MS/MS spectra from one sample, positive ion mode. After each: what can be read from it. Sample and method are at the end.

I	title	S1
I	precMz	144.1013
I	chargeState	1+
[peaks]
144.1014:1.000 C7H14NO2+ precursor
84.0808:0.186 C5H10N+ (C2H4O2 lost)
84.0441:0.119 C4H6NO+ (C3H8O lost)
58.0652:0.079 C3H8N+ (C4H6O2 lost)
130.0516:0.060
102.0568:0.042
69.0325:0.042 C4H5O+ (C3H9NO lost)
60.0795:0.025 C3H10N+ (C4H4O2 lost)
56.0517:0.023
85.0298:0.021
74.0233:0.020 C2H4NO2+ (C5H10 lost)
87.0475:0.016
88.0405:0.014 C3H6NO2+ (C4H8 lost)
86.0329:0.010
99.0424:0.010
104.0062:0.010
100.0230:0.009
98.0982:0.007
END
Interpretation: Composition C7H14NO2+; not identified further. Estimated probability 1.00. Retention 87 s.

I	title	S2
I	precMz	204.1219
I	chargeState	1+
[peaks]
85.0287:1.000 C4H5O2+ acylcarnitine marker
60.0807:0.212 C3H10N+ protonated trimethylamine
204.1238:0.109 C9H18NO4+ precursor
86.0304:0.063
145.0493:0.054 C6H9O4+ (*CC(CC(=O)O)OC(C)=O)
144.1002:0.028
END
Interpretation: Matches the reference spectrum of Acetylcarnitine. Formula C9H18NO4, ion [M]+, structure CC(=O)OC(CC(=O)O)C[N+](C)(C)C. In shorthand, CAR 2:0. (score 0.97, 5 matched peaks). Retention 96 s.

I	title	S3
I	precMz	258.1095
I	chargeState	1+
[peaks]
104.1070:1.000 C5H14NO+
124.9991:0.141 C2H6O4P+
86.0964:0.122 C5H12N+
60.0799:0.076 C3H10N+
184.0729:0.076 C5H15NO4P+ (C3H6O2 lost)
105.1108:0.069
258.1104:0.069 C8H21NO6P+ precursor
74.0205:0.040
166.0648:0.026
87.0913:0.021
END
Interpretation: [M]+, C8H21NO6P, C[N+](C)(C)CCOP(=O)(O)OCC(O)CO, Glycero-3-phosphocholine [level 2] A positional isomer or stereoisomer could give the same spectrum. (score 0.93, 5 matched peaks). Retention 76 s.

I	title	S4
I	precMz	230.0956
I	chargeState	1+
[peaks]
127.0326:1.000 C5H7N2S+
60.0799:0.624 C3H10N+
186.1042:0.291 C8H16N3S+ (CO2 lost)
54.0325:0.062 C3H4N+
129.0282:0.062
68.0489:0.061 C4H6N+
143.0277:0.058 C5H7N2OS+ (C4H9NO lost)
128.0348:0.057
88.0853:0.052
230.0930:0.046 C9H16N3O2S+ precursor
145.0179:0.042
187.1085:0.030
72.0805:0.024
116.0695:0.022
172.0331:0.021
END
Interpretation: Composition C9H16N3O2S+; not identified further. Class: Carboxylic acids and derivatives. Estimated probability 1.00. Retention 86 s.

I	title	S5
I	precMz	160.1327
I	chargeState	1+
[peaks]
160.1330:1.000 C8H18NO2+ precursor
101.0601:0.731 C5H9O2+ (C3H9N lost)
60.0807:0.708 C3H10N+
55.0543:0.393 C4H7+
83.0496:0.330 C5H7O+ (C3H11NO lost)
59.0496:0.084 C3H7O+
84.0523:0.046
85.0297:0.034
102.0639:0.034
62.0846:0.025
103.0383:0.024
56.0602:0.017
70.0646:0.015
102.0934:0.015
END
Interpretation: Composition C8H18NO2+; not identified further. Estimated probability 1.00. Retention 86 s.

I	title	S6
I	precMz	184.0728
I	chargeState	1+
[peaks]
86.0961:1.000 C5H12N+ (H3PO4 lost)
124.9999:0.732 C2H6O4P+ (C3H9N lost)
184.0727:0.669 C5H15NO4P+ precursor
60.0794:0.234 C3H10N+ protonated trimethylamine
71.0736:0.064
87.0995:0.054
166.0629:0.049 C5H13NO3P+ (H2O lost)
126.0221:0.047
104.1058:0.025 C5H14NO+ choline
98.9847:0.021 H4O4P+ (C5H11N lost)
END
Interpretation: [M]+ of Phosphocholine (C5H15NO4P); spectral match. C[N+](C)(C)CCOP(=O)(O)O. Belongs to Organic nitrogen compounds > Organonitrogen compounds. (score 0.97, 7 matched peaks). Retention 76 s.

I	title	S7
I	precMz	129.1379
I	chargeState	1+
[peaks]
84.0796:1.000 C5H10N+ (C2H7N lost)
112.1115:0.430 C7H14N+ (NH3 lost)
70.0643:0.228 C4H8N+ (C3H9N lost)
84.9616:0.171
88.9516:0.165
115.1017:0.043
50.0272:0.023
END
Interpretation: C7H17N2+; most likely C7H16N2 as [M+H]+. No structure assigned. Estimated probability 0.82. Retention 66 s.

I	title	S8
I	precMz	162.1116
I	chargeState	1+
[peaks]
162.1127:1.000 C7H16NO3+ precursor
103.0387:0.380 C4H7O3+ (C3H9N lost)
60.0803:0.291 C3H10N+
102.0908:0.192 C5H12NO+ (C2H4O2 lost)
85.0269:0.171
61.0827:0.033
86.0289:0.015
103.0860:0.015
104.0414:0.014
105.0419:0.012
58.0666:0.011
END
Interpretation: Composition C7H16NO3+; not identified further. Estimated probability 1.00. Retention 76 s.

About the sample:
Study organism: Homo sapiens
Mass spectrometer: 6545 Q-TOF LC/MS
Data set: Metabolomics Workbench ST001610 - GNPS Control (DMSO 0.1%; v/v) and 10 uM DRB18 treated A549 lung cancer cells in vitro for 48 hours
